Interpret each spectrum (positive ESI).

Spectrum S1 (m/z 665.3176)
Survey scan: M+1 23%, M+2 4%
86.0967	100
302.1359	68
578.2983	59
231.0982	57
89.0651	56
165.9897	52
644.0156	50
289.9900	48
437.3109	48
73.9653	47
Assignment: Not annotated. Retention 392 s. Energy setting: 35.

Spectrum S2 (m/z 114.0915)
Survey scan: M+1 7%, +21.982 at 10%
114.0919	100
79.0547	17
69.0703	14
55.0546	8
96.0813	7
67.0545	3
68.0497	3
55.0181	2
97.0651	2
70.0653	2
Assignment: The ion is C6H12NO+. Confidence 1.00. Retention 393 s. Energy setting: 35.
Peaks: m/z 114.0919 precursor | m/z 97.0651 C6H9O+ | m/z 96.0813 C6H10N+ | m/z 79.0547 C6H7+ | m/z 70.0653 C4H8N+ | m/z 69.0703 C5H9+ | m/z 68.0497 C4H6N+ | m/z 67.0545 C5H7+ | m/z 55.0546 C4H7+ | m/z 55.0181 C3H3O+

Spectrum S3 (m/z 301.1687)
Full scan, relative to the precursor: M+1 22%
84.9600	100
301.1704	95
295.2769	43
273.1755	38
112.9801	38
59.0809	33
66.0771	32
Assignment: No annotation. Retention 394 s. Energy setting: 35.

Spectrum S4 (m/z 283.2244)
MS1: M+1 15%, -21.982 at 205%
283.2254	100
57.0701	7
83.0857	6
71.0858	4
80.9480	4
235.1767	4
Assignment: C15H32NaO3+; most likely C15H32O3 as [M+Na]+. No structure assigned. Class: Organooxygen compounds. Another ion of the same compound would help confirm this. Confidence 0.90. Retention 395 s. Energy setting: 35.
Peaks: m/z 283.2254 precursor | m/z 83.0857 C6H11+ | m/z 71.0858 C5H11+ | m/z 57.0701 C4H9+

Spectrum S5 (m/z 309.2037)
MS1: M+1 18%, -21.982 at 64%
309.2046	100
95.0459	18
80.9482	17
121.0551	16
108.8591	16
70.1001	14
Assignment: Unassigned. Retention 395 s. Energy setting: 35.

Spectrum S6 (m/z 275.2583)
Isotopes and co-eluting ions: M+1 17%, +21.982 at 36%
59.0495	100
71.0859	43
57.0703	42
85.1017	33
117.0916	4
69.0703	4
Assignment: C16H35O3+; most likely C16H34O3 as [M+H]+. No structure assigned. Confidence 0.99. Retention 396 s. Energy setting: 35.
Chance of each structure for C16H34O3 [M+H]+: 1-(1-decoxypropan-2-yloxy)propan-2-ol, CCCCCCCCCCOCC(C)OCC(C)O (11%) | CC(C)CCCC(C)CCOCC(C)OCC(C)O (in silico) (8%) | other (81%)
Peaks: m/z 117.0916 C6H13O2+ | m/z 85.1017 C6H13+ | m/z 71.0859 C5H11+ | m/z 59.0495 C3H7O+ | m/z 57.0703 C4H9+

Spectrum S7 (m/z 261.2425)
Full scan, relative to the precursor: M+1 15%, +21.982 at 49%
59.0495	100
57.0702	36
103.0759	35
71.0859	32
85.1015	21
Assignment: C15H33O3+; most likely C15H32O3 as [M+H]+. No structure assigned. Class: Organooxygen compounds. Confidence 0.97. Retention 396 s. Energy setting: 35.
Chance of each structure for C15H32O3 [M+H]+: 1-[2-(2-methoxyethoxy)ethoxy]decane, CCCCCCCCCCOCCOCCOC (45%) | other (55%)
Peaks: m/z 103.0759 C5H11O2+ | m/z 85.1015 C6H13+ | m/z 71.0859 C5H11+ | m/z 59.0495 C3H7O+ | m/z 57.0702 C4H9+

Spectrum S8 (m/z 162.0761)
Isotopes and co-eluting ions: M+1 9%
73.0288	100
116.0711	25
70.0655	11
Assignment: The ion is C6H12NO4+. Confidence 0.99. Retention 396 s. Energy setting: 35.
Peaks: m/z 116.0711 C5H10NO2+ | m/z 73.0288 C3H5O2+ | m/z 70.0655 C4H8N+

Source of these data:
Species: Vibrio cholerae
MS platform: Thermo Fusion Orbitrap
Strain: N16961 background
Method: rp pos
Material: bacterial cells
Sample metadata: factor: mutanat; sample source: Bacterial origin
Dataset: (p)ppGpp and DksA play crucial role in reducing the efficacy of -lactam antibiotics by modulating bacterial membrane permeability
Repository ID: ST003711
